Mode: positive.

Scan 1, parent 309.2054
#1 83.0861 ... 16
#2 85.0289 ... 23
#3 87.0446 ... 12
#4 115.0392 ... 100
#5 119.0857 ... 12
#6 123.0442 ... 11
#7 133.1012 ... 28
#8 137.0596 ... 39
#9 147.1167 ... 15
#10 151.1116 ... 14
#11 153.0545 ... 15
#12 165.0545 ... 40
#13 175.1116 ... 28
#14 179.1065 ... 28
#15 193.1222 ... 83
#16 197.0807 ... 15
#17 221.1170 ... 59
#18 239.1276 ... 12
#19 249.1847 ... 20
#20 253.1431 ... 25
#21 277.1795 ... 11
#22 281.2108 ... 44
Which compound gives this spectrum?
Composition C18H29O4+; not identified further. Observed at 609 s.
Fragment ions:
83.0861 = C6H11+
85.0289 = C4H5O2+
87.0446 = C4H7O2+
115.0392 = C5H7O3+
119.0857 = C9H11+
123.0442 = C7H7O2+
133.1012 = C10H13+
137.0596 = C8H9O2+
147.1167 = C11H15+
151.1116 = C10H15O+
153.0545 = C8H9O3+
165.0545 = C9H9O3+
175.1116 = C12H15O+
179.1065 = C11H15O2+
193.1222 = C12H17O2+
197.0807 = C10H13O4+
221.1170 = C13H17O3+
239.1276 = C13H19O4+
249.1847 = C16H25O2+
253.1431 = C14H21O4+
277.1795 = C17H25O3+
281.2108 = C17H29O3+

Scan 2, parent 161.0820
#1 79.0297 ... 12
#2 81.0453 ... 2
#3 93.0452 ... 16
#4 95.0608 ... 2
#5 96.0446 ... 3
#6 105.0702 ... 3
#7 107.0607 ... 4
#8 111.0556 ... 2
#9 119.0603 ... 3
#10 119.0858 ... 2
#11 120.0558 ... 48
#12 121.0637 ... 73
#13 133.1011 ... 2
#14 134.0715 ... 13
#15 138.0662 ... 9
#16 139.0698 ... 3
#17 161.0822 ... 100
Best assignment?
Composition C8H9N4+; not identified further. Observed at 672 s.
Fragment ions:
79.0297 = C4H3N2+
93.0452 = C5H5N2+
107.0607 = C6H7N2+
119.0603 = C7H7N2+
120.0558 = C6H6N3+
121.0637 = C6H7N3+•
134.0715 = C7H8N3+
161.0822 = precursor

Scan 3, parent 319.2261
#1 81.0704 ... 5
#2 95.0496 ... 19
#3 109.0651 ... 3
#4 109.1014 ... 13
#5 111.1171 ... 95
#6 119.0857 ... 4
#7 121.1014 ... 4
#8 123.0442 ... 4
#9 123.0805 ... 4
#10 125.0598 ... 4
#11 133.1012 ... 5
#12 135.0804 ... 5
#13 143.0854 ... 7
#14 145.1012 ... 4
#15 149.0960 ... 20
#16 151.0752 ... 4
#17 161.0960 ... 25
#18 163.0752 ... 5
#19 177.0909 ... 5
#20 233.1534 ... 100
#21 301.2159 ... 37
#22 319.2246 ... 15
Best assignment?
Composition C20H31O3+; not identified further. Observed at 624 s.
Fragment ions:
81.0704 = C6H9+
95.0496 = C6H7O+
109.1014 = C8H13+
111.1171 = C8H15+
121.1014 = C9H13+
133.1012 = C10H13+
143.0854 = C11H11+
149.0960 = C10H13O+
151.0752 = C9H11O2+
161.0960 = C11H13O+
163.0752 = C10H11O2+
177.0909 = C11H13O2+
233.1534 = C15H21O2+
301.2159 = C20H29O2+
319.2246 = precursor

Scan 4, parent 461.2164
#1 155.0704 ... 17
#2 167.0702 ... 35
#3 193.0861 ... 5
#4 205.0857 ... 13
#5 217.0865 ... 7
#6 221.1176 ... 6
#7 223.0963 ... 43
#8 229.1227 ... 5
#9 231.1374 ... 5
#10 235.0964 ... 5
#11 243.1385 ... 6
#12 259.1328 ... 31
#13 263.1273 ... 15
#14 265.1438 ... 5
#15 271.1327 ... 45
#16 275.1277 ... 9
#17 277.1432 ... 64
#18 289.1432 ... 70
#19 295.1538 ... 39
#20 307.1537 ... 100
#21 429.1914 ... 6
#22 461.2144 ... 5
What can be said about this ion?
C25H33O8+; most likely C25H32O8 as [M+H]+. No structure assigned. Observed at 661 s.
Fragment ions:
155.0704 = C8H11O3+
167.0702 = C9H11O3+
193.0861 = C11H13O3+
205.0857 = C12H13O3+
217.0865 = C13H13O3+
221.1176 = C13H17O3+
223.0963 = C12H15O4+
229.1227 = C15H17O2+
231.1374 = C15H19O2+
235.0964 = C13H15O4+
243.1385 = C16H19O2+
259.1328 = C16H19O3+
263.1273 = C15H19O4+
265.1438 = C15H21O4+
271.1327 = C17H19O3+
275.1277 = C16H19O4+
277.1432 = C16H21O4+
289.1432 = C17H21O4+
295.1538 = C16H23O5+
307.1537 = C17H23O5+
429.1914 = C24H29O7+
461.2144 = precursor

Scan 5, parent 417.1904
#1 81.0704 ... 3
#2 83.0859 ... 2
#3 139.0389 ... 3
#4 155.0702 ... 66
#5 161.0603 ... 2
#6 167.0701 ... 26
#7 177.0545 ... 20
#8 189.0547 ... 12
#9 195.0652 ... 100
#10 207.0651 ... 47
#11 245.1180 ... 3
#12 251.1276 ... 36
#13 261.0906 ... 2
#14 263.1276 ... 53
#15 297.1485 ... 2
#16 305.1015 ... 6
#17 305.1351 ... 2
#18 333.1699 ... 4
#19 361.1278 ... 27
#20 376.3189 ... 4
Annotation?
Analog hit: Arzanol | CCc1oc(=O)c(Cc2c(O)c(CC=C(C)C)c(O)c(C(C)=O)c2O)c(O)c1C | [M+H]+ | delta +14.0157 | +CH2. Ion C23H29O7+, neutral C23H28O7. Treat the relationship as a lead only. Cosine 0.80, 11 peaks. Observed at 644 s.
Fragment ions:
81.0704 = C6H9+
83.0859 = C6H11+
155.0702 = C8H11O3+
167.0701 = C9H11O3+
195.0652 = C10H11O4+
207.0651 = C11H11O4+
245.1180 = C15H17O3+
251.1276 = C14H19O4+
263.1276 = C15H19O4+
305.1015 = C16H17O6+
361.1278 = C19H21O7+

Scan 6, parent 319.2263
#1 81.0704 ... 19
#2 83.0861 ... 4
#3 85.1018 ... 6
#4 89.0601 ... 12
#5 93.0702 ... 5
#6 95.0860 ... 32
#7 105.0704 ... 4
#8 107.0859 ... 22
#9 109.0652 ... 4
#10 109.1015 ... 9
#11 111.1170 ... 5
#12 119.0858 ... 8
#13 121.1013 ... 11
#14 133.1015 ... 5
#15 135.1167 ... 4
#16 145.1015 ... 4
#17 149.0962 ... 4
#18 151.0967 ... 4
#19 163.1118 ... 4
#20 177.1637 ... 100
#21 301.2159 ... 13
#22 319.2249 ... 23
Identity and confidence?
Composition C20H31O3+; not identified further. Observed at 638 s.
Fragment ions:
81.0704 = C6H9+
83.0861 = C6H11+
85.1018 = C6H13+
93.0702 = C7H9+
95.0860 = C7H11+
105.0704 = C8H9+
107.0859 = C8H11+
109.1015 = C8H13+
111.1170 = C8H15+
119.0858 = C9H11+
121.1013 = C9H13+
133.1015 = C10H13+
145.1015 = C11H13+
163.1118 = C11H15O+
177.1637 = C13H21+
301.2159 = C20H29O2+
319.2249 = precursor

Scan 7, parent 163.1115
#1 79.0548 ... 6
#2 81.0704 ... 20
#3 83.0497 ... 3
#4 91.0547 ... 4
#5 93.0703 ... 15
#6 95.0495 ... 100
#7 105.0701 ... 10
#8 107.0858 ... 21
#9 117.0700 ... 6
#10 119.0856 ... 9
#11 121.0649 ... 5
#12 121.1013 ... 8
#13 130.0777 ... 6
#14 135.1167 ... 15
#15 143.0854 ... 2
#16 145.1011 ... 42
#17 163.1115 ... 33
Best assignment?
Composition C11H15O+; not identified further. Observed at 636 s.
Fragment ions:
79.0548 = C6H7+
81.0704 = C6H9+
93.0703 = C7H9+
95.0495 = C6H7O+
105.0701 = C8H9+
107.0858 = C8H11+
117.0700 = C9H9+
119.0856 = C9H11+
121.0649 = C8H9O+
121.1013 = C9H13+
135.1167 = C10H15+
145.1011 = C11H13+
163.1115 = precursor

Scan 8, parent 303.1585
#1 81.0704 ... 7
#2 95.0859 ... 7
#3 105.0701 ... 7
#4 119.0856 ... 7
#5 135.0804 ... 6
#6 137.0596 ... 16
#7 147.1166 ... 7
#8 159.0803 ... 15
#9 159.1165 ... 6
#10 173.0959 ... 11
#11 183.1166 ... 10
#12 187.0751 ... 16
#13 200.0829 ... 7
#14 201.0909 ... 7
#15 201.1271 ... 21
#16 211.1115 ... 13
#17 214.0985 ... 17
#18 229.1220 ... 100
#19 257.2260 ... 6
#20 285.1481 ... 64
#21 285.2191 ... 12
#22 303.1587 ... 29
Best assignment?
Composition C18H23O4+; not identified further. Likely class: Prenol lipids. Observed at 603 s.
Fragment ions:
81.0704 = C6H9+
95.0859 = C7H11+
105.0701 = C8H9+
119.0856 = C9H11+
137.0596 = C8H9O2+
147.1166 = C11H15+
159.0803 = C11H11O+
159.1165 = C12H15+
173.0959 = C12H13O+
183.1166 = C14H15+
187.0751 = C12H11O2+
201.0909 = C13H13O2+
201.1271 = C14H17O+
211.1115 = C15H15O+
214.0985 = C14H14O2+•
229.1220 = C15H17O2+
285.1481 = C18H21O3+
303.1587 = precursor

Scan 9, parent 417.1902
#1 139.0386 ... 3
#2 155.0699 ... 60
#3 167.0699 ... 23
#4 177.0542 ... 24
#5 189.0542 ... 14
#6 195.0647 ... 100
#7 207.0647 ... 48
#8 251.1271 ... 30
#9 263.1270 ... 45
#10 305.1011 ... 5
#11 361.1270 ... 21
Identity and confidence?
C23H29O7+; most likely C23H28O7 as [M+H]+. No structure assigned. Likely class: Organooxygen compounds. Observed at 632 s.
Fragment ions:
155.0699 = C8H11O3+
167.0699 = C9H11O3+
177.0542 = C10H9O3+
189.0542 = C11H9O3+
195.0647 = C10H11O4+
207.0647 = C11H11O4+
Structure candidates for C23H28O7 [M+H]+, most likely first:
CCC(=O)c1c(O)c(CC=C(C)C)c(O)c(Cc2c(O)c(C)c(CC)oc2=O)c1O (in silico): 0.16
not listed: 0.84

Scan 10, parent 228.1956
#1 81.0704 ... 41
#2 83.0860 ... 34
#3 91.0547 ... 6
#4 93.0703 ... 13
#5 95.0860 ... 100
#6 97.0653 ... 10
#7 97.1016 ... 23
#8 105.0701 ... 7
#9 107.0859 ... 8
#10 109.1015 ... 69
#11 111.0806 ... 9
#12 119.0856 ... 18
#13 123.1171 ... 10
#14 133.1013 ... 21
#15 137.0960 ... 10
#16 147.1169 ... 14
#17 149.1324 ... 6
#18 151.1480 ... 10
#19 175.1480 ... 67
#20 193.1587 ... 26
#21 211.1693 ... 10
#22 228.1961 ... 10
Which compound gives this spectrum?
Composition C13H26NO2+; not identified further. Likely class: Fatty Acyls. Observed at 679 s.
Fragment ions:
81.0704 = C6H9+
83.0860 = C6H11+
91.0547 = C7H7+
93.0703 = C7H9+
95.0860 = C7H11+
97.0653 = C6H9O+
97.1016 = C7H13+
105.0701 = C8H9+
107.0859 = C8H11+
109.1015 = C8H13+
111.0806 = C7H11O+
119.0856 = C9H11+
123.1171 = C9H15+
133.1013 = C10H13+
147.1169 = C11H15+
149.1324 = C11H17+
151.1480 = C11H19+
175.1480 = C13H19+
193.1587 = C13H21O+
211.1693 = C13H23O2+
228.1961 = precursor

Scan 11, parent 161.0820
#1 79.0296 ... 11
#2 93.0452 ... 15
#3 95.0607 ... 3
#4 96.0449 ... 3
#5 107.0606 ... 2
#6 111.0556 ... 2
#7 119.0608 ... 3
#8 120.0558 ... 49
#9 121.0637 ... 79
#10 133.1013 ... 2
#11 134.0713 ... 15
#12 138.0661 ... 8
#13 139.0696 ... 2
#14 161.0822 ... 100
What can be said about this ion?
Composition C8H9N4+; not identified further. Observed at 678 s.
Fragment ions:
79.0296 = C4H3N2+
93.0452 = C5H5N2+
95.0607 = C5H7N2+
120.0558 = C6H6N3+
121.0637 = C6H7N3+•
134.0713 = C7H8N3+
161.0822 = precursor

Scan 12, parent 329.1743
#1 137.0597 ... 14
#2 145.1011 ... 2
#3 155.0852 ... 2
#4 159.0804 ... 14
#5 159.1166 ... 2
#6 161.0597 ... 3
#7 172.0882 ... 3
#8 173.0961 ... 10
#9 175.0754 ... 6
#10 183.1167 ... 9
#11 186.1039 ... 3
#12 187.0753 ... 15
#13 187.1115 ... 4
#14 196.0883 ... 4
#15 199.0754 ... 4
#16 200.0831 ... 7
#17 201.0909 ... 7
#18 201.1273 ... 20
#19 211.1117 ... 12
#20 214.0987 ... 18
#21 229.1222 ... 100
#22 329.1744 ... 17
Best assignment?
Composition C20H25O4+; not identified further. Likely class: Prenol lipids. Observed at 622 s.
Fragment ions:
137.0597 = C8H9O2+
159.0804 = C11H11O+
173.0961 = C12H13O+
175.0754 = C11H11O2+
183.1167 = C14H15+
187.0753 = C12H11O2+
187.1115 = C13H15O+
201.0909 = C13H13O2+
201.1273 = C14H17O+
211.1117 = C15H15O+
214.0987 = C14H14O2+•
229.1222 = C15H17O2+
329.1744 = precursor

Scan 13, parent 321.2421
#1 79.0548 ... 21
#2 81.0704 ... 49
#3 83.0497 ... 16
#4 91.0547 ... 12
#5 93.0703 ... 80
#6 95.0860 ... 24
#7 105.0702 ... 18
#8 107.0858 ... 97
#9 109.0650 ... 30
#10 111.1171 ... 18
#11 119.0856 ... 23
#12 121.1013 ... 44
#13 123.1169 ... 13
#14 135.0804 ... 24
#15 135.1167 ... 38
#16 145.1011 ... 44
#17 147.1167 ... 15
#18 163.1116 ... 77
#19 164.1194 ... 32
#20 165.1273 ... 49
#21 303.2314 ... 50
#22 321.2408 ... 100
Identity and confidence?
Unassigned. Observed at 602 s.

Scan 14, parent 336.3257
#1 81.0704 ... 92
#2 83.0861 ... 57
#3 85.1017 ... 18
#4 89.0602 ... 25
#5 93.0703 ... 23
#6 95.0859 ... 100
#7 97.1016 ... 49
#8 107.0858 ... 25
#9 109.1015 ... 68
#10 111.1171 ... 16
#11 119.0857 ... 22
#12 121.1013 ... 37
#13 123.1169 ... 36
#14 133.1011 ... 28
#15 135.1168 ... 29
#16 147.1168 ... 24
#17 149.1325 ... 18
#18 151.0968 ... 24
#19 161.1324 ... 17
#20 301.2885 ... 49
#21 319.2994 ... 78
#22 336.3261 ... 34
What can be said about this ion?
C22H42NO+; most likely C22H41NO as [M+H]+. No structure assigned. Observed at 645 s.
Fragment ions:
81.0704 = C6H9+
83.0861 = C6H11+
85.1017 = C6H13+
93.0703 = C7H9+
95.0859 = C7H11+
97.1016 = C7H13+
107.0858 = C8H11+
109.1015 = C8H13+
111.1171 = C8H15+
119.0857 = C9H11+
121.1013 = C9H13+
123.1169 = C9H15+
133.1011 = C10H13+
135.1168 = C10H15+
147.1168 = C11H15+
149.1325 = C11H17+
161.1324 = C12H17+
301.2885 = C22H37+
319.2994 = C22H39O+
336.3261 = precursor

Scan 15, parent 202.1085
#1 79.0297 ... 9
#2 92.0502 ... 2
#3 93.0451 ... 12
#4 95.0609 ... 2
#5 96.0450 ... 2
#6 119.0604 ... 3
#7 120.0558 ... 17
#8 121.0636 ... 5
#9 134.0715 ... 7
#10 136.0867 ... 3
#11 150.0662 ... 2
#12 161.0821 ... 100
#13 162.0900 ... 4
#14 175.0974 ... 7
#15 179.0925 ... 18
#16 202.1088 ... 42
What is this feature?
Composition C10H12N5+; not identified further. Observed at 672 s.
Fragment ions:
79.0297 = C4H3N2+
93.0451 = C5H5N2+
120.0558 = C6H6N3+
134.0715 = C7H8N3+
161.0821 = C8H9N4+
175.0974 = C9H11N4+
202.1088 = precursor

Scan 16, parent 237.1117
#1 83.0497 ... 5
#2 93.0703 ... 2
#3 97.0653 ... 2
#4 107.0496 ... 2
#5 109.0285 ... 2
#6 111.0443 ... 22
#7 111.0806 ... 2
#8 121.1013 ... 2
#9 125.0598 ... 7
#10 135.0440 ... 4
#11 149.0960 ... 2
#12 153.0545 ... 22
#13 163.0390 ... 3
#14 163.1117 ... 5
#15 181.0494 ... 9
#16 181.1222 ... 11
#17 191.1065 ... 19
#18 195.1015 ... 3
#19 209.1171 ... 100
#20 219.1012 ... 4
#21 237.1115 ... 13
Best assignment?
Composition C13H17O4+; not identified further. Observed at 601 s.
Fragment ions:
83.0497 = C5H7O+
111.0443 = C6H7O2+
125.0598 = C7H9O2+
153.0545 = C8H9O3+
163.1117 = C11H15O+
181.0494 = C9H9O4+
181.1222 = C11H17O2+
191.1065 = C12H15O2+
209.1171 = C12H17O3+
237.1115 = precursor

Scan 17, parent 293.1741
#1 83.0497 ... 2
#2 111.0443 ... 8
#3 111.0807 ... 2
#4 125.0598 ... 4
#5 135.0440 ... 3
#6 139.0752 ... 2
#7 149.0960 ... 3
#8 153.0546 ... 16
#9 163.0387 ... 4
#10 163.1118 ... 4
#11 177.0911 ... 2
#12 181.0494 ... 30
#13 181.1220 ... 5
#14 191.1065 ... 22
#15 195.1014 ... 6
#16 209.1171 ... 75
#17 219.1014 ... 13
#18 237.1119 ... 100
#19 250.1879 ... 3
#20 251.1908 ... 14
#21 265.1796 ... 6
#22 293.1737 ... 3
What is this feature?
Composition C17H25O4+; not identified further. Observed at 601 s.
Fragment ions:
111.0443 = C6H7O2+
125.0598 = C7H9O2+
153.0546 = C8H9O3+
163.0387 = C9H7O3+
163.1118 = C11H15O+
181.0494 = C9H9O4+
181.1220 = C11H17O2+
191.1065 = C12H15O2+
195.1014 = C11H15O3+
209.1171 = C12H17O3+
219.1014 = C13H15O3+
237.1119 = C13H17O4+
265.1796 = C16H25O3+
293.1737 = precursor

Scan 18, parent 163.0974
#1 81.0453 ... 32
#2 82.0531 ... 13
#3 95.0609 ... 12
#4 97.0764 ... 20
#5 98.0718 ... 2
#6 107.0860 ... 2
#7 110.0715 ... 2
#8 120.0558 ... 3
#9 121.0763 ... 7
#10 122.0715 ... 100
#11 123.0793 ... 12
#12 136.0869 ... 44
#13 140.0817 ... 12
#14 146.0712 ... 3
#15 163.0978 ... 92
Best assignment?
Composition C8H11N4+; not identified further. Observed at 671 s.
Fragment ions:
81.0453 = C4H5N2+
95.0609 = C5H7N2+
97.0764 = C5H9N2+
121.0763 = C7H9N2+
122.0715 = C6H8N3+
123.0793 = C6H9N3+•
136.0869 = C7H10N3+
163.0978 = precursor

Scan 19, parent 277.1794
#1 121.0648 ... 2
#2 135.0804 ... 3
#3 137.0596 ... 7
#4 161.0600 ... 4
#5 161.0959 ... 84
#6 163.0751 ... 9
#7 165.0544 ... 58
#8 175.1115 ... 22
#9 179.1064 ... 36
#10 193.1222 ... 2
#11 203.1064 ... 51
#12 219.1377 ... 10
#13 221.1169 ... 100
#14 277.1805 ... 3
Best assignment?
Composition C17H25O3+; not identified further. Observed at 614 s.
Fragment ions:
137.0596 = C8H9O2+
161.0600 = C10H9O2+
161.0959 = C11H13O+
163.0751 = C10H11O2+
165.0544 = C9H9O3+
175.1115 = C12H15O+
179.1064 = C11H15O2+
203.1064 = C13H15O2+
219.1377 = C14H19O2+
221.1169 = C13H17O3+
277.1805 = precursor

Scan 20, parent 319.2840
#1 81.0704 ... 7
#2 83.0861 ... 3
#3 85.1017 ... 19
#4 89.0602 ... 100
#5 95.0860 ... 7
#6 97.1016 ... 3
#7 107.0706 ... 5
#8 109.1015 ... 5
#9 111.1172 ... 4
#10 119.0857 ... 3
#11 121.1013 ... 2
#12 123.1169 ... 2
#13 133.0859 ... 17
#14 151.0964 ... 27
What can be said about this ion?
Formula C18H38O4, ion [M+H]+. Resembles Triethylene Glycol Monododecyl Ether (CCCCCCCCCCCCOCCOCCOCCO) but not peak for peak; possibly an isomer. Chain isomers are possible. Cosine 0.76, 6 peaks. Observed at 647 s.
Fragment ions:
85.1017 = C6H13+
97.1016 = C7H13+
107.0706 = C4H11O3+
151.0964 = C6H15O4+

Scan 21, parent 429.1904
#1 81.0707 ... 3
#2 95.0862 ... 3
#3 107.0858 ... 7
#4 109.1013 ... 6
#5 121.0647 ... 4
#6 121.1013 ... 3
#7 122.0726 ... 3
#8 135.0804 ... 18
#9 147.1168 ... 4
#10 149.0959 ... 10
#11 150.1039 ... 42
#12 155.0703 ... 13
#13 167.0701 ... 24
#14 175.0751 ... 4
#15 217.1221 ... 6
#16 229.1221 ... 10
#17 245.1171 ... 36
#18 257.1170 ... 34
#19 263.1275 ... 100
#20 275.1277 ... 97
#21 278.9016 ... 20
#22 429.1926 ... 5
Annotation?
Composition C24H29O7+; not identified further. Observed at 669 s.
Fragment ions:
107.0858 = C8H11+
109.1013 = C8H13+
121.0647 = C8H9O+
149.0959 = C10H13O+
150.1039 = C10H14O+•
155.0703 = C8H11O3+
167.0701 = C9H11O3+
175.0751 = C11H11O2+
217.1221 = C14H17O2+
229.1221 = C15H17O2+
245.1171 = C15H17O3+
257.1170 = C16H17O3+
263.1275 = C15H19O4+
275.1277 = C16H19O4+
429.1926 = precursor

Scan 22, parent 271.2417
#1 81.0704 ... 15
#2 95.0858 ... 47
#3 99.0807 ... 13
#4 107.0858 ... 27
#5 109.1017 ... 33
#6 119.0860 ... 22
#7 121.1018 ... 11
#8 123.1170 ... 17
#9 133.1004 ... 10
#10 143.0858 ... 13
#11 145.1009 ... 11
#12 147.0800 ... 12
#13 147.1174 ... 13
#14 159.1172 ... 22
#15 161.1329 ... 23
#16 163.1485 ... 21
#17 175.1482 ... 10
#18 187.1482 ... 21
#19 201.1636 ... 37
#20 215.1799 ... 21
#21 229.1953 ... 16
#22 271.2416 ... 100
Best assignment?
Composition C20H31+; not identified further. Observed at 660 s.
Fragment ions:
81.0704 = C6H9+
95.0858 = C7H11+
107.0858 = C8H11+
109.1017 = C8H13+
119.0860 = C9H11+
121.1018 = C9H13+
123.1170 = C9H15+
143.0858 = C11H11+
145.1009 = C11H13+
147.1174 = C11H15+
159.1172 = C12H15+
161.1329 = C12H17+
163.1485 = C12H19+
175.1482 = C13H19+
187.1482 = C14H19+
201.1636 = C15H21+
215.1799 = C16H23+
229.1953 = C17H25+
271.2416 = precursor

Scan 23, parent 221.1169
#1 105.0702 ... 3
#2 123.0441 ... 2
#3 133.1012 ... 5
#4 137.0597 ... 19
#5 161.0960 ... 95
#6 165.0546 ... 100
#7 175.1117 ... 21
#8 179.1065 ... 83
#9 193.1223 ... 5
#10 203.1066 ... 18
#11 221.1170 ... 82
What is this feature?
Composition C13H17O3+; not identified further. Observed at 614 s.
Fragment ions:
133.1012 = C10H13+
137.0597 = C8H9O2+
161.0960 = C11H13O+
165.0546 = C9H9O3+
175.1117 = C12H15O+
179.1065 = C11H15O2+
193.1223 = C12H17O2+
203.1066 = C13H15O2+
221.1170 = precursor

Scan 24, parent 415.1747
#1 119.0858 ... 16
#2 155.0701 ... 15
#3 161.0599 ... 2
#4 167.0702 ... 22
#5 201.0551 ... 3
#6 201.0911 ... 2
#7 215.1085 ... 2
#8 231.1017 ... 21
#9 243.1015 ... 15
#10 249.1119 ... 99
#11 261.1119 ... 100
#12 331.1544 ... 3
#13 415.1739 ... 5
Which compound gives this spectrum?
Composition C23H27O7+; not identified further. Observed at 662 s.
Fragment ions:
119.0858 = C9H11+
155.0701 = C8H11O3+
167.0702 = C9H11O3+
231.1017 = C14H15O3+
243.1015 = C15H15O3+
249.1119 = C14H17O4+
261.1119 = C15H17O4+
415.1739 = precursor

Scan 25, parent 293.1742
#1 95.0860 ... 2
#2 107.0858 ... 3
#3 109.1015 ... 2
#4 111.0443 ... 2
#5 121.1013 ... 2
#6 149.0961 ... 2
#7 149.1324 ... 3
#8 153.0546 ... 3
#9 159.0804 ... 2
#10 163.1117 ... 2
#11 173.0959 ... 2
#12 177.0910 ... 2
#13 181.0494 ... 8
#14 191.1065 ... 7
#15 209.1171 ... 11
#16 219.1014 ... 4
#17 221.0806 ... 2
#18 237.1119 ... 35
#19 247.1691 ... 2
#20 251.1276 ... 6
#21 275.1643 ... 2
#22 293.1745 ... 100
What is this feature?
C17H25O4+; most likely C17H24O4 as [M+H]+. No structure assigned. Observed at 619 s.
Fragment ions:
95.0860 = C7H11+
107.0858 = C8H11+
109.1015 = C8H13+
111.0443 = C6H7O2+
121.1013 = C9H13+
149.0961 = C10H13O+
149.1324 = C11H17+
153.0546 = C8H9O3+
159.0804 = C11H11O+
163.1117 = C11H15O+
173.0959 = C12H13O+
177.0910 = C11H13O2+
181.0494 = C9H9O4+
191.1065 = C12H15O2+
209.1171 = C12H17O3+
219.1014 = C13H15O3+
221.0806 = C12H13O4+
237.1119 = C13H17O4+
247.1691 = C16H23O2+
251.1276 = C14H19O4+
275.1643 = C17H23O3+
293.1745 = precursor

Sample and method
Source given for the study: environmental samples
Instrument: Q Exactive
Preparation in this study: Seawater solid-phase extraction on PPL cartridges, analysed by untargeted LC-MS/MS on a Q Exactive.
Material: coastal sea water DOM
Extract: PPL solid-phase extraction
Project: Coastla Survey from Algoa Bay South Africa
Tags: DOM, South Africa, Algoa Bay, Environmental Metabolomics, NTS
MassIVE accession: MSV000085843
